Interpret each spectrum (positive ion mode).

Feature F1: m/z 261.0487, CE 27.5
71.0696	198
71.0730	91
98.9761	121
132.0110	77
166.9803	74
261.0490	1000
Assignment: No confident match or formula.

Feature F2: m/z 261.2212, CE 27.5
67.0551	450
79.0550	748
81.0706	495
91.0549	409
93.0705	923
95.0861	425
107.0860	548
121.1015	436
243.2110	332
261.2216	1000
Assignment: Fragments: 107.0860 C8H11+, 93.0705 C7H9+, 79.0550 C6H7+. The ion is C18H29O+. Confidence 1.00.

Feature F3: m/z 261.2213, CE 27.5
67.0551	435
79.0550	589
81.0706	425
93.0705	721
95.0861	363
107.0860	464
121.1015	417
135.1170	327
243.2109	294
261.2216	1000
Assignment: Fragments: 107.0860 C8H11+, 93.0705 C7H9+, 79.0550 C6H7+, 67.0551 C5H7+. The ion is C18H29O+. Confidence 1.00.

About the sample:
Organism listed for the study: Pterocarpus macrocarpus
Acquired on: Q Exactive
Study: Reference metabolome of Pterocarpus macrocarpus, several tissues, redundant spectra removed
